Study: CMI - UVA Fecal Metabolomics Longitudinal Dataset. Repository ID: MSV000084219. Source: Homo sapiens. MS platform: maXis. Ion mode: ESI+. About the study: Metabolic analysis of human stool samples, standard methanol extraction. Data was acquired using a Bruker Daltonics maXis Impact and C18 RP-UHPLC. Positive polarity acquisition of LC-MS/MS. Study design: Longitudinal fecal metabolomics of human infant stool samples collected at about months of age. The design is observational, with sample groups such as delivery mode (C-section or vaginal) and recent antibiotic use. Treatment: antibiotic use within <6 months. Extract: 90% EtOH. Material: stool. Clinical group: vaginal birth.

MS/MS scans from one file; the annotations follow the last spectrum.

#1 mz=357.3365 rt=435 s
81.0695 <77%> C6H9+
83.0855 <76%> C6H11+
85.1007 <82%> C6H13+
95.0847 <59%> C7H11+
97.1002 <74%> C7H13+
107.0847 <66%> C8H11+
109.1003 <61%> C8H13+
111.0801 <73%> C7H11O+
135.1159 <100%> C10H15+
149.1321 <81%> C11H17+
153.1290 <68%>
163.1478 <60%> C12H19+ (C10H26O3 lost)
303.3044 <90%> C22H39+ (3 H2O lost)
321.3174 <87%>
#2 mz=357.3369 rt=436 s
83.0861 <61%> C6H11+
85.1005 <62%> C6H13+
95.0864 <47%>
109.1020 <45%>
111.0793 <54%> C7H11O+
121.0996 <45%>
125.0975 <50%>
135.1171 <79%> C10H15+
149.1322 <52%> C11H17+
163.1476 <41%> C12H19+ (C10H26O3 lost)
167.1436 <44%> C11H19O+ (C11H26O2 lost)
177.1659 <54%>
303.3035 <100%> C22H39+ (3 H2O lost)
321.3160 <61%>
#3 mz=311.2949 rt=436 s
81.0696 <47%> C6H9+
83.0842 <52%>
93.0685 <42%>
95.0856 <32%> C7H11+
97.1009 <61%> C7H13+
109.1019 <31%> C8H13+
121.1006 <47%> C9H13+ (C11H26O2 lost)
123.1184 <29%>
135.1168 <55%> C10H15+ (C10H24O2 lost)
143.1071 <29%> C8H15O2+ (C12H24 lost)
149.1332 <54%>
163.1480 <31%> C12H19+ (C8H20O2 lost)
247.2419 <100%> C18H31+ (C2H8O2 lost)
265.2540 <70%>
#4 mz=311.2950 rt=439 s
81.0696 <42%> C6H9+
83.0853 <40%> C6H11+
85.1013 <27%> C6H13+
95.0846 <26%> C7H11+
97.1013 <55%> C7H13+
107.0842 <24%>
109.1009 <27%> C8H13+
111.0802 <26%> C7H11O+
121.1003 <25%> C9H13+ (C11H26O2 lost)
135.1172 <38%> C10H15+ (C10H24O2 lost)
149.1328 <22%> C11H17+ (C9H22O2 lost)
163.1485 <28%> C12H19+ (C8H20O2 lost)
247.2423 <100%> C18H31+ (C2H8O2 lost)
265.2532 <74%>
#5 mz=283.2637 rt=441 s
81.0696 <60%> C6H9+
83.0858 <58%> C6H11+
85.1004 <61%> C6H13+ (C12H22O2 lost)
95.0861 <54%> C7H11+ (C11H24O2 lost)
97.1009 <55%> C7H13+ (C11H22O2 lost)
111.0814 <45%>
121.1011 <50%> C9H13+ (C9H22O2 lost)
135.1158 <67%> C10H15+ (C8H20O2 lost)
149.1325 <52%> C11H17+ (C7H18O2 lost)
153.1303 <60%>
163.1479 <57%>
191.1810 <47%>
247.2420 <100%> C18H31+ (2 H2O lost)
265.2525 <87%> C18H33O+ (H2O lost)
#6 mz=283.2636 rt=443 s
81.0695 <58%> C6H9+
83.0844 <77%>
85.1004 <78%> C6H13+ (C12H22O2 lost)
95.0846 <57%> C7H11+ (C11H24O2 lost)
97.1011 <99%> C7H13+ (C11H22O2 lost)
111.0801 <53%> C7H11O+ (C11H24O lost)
121.1012 <75%> C9H13+ (C9H22O2 lost)
125.0960 <84%> C8H13O+ (C10H22O lost)
135.1165 <73%> C10H15+ (C8H20O2 lost)
149.1315 <61%> C11H17+ (C7H18O2 lost)
153.1288 <78%>
163.1483 <75%>
247.2422 <100%> C18H31+ (2 H2O lost)
265.2527 <58%> C18H33O+ (H2O lost)
#7 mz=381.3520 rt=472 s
79.0528 <16%>
81.0701 <23%> C6H9+
85.1002 <11%> C6H13+
95.0842 <19%>
105.0700 <11%> C8H9+
107.0865 <11%>
109.1024 <13%>
111.1160 <15%> C8H15+
133.1004 <24%> C10H13+
145.1015 <38%> C11H13+
147.1160 <19%> C11H15+
159.1164 <20%> C12H15+
173.1352 <12%>
381.3520 <100%> precursor
#8 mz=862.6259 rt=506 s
81.0683 <4%>
252.2684 <17%> C17H34N+
264.2684 <100%> C18H34N+
265.2723 <19%>
282.2803 <14%>
502.5018 <9%>
503.5019 <5%>
520.5093 <82%> C34H66NO2+
521.5147 <27%>
682.5507 <4%>
844.6203 <28%>
845.6158 <15%>
859.6062 <6%>
860.6040 <4%>
#9 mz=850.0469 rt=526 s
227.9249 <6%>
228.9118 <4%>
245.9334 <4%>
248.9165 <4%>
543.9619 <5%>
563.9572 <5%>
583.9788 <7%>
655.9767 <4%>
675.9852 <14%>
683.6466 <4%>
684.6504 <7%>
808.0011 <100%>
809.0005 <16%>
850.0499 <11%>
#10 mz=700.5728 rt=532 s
252.2655 <10%>
264.2683 <100%> C18H34N+
265.2722 <19%>
266.2831 <4%>
282.2768 <15%>
417.2259 <4%>
502.5025 <6%>
520.5106 <31%>
521.5112 <12%>
540.5370 <5%>
682.5610 <31%> C40H76NO7+ (H2O lost)
683.5662 <12%>
697.4126 <23%>
698.4188 <12%>
#11 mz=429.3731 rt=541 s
85.1006 <20%> C6H13+
95.0856 <8%> C7H11+
109.0997 <12%>
121.1006 <11%> C9H13+
137.0959 <12%> C9H13O+
163.1099 <17%>
165.0909 <100%> C10H13O2+
166.0946 <11%>
175.0770 <8%>
191.1058 <12%> C12H15O2+
205.1203 <33%>
317.2515 <8%>
427.3041 <12%>
429.3731 <92%> precursor
#12 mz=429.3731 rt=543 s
81.0705 <9%> C6H9+
85.1002 <12%> C6H13+
95.0859 <7%> C7H11+
105.0694 <7%> C8H9+
119.0851 <6%> C9H11+
149.0971 <10%>
163.1083 <7%>
165.0907 <100%> C10H13O2+
166.0949 <6%>
177.0926 <15%>
177.1297 <6%>
191.1084 <13%>
401.3462 <7%>
429.3732 <94%> precursor

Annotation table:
1 (357.3365): Likely formula C22H44O3 ([M+H]+, ion C22H45O3+). Estimated probability 0.97.
2 (357.3369): Likely formula C22H44O3 ([M+H]+, ion C22H45O3+).
Structure candidates for C22H44O3 [M+H]+, most likely first: 22-hydroxydocosanoate, O=C(O)CCCCCCCCCCCCCCCCCCCCCO: 0.31; 9-hydroxydocosanoic acid, CCCCCCCCCCCCCC(O)CCCCCCCC(=O)O: 0.03; none of these: 0.66
3 (311.2949): Likely formula C20H38O2 ([M+H]+, ion C20H39O2+). Likely class: Fatty Acyls. Estimated probability 0.94.
4 (311.2950): Likely formula C20H38O2 ([M+H]+, ion C20H39O2+). Likely class: Fatty Acyls.
5 (283.2637): Ion formula C18H35O2+; adduct and structure open.
6 (283.2636): Ion formula C18H35O2+; adduct and structure open. Estimated probability 1.00.
7 (381.3520): Ion formula C28H45+; adduct and structure open.
8 (862.6259): Hex2Cer 18:1;O2/16:0, C46H87NO13, [M+H]+ (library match). Double-bond positions are not determined.
9 (850.0469): No annotation.
10 (700.5728): [M+H]+ of HexCer 18:1;O2/16:0, C40H77NO8 (rule-based lipid annotation). Double-bond positions are not determined.
11 (429.3731): Ion formula C29H49O2+; adduct and structure open.
12 (429.3731): Ion formula C29H49O2+; adduct and structure open.
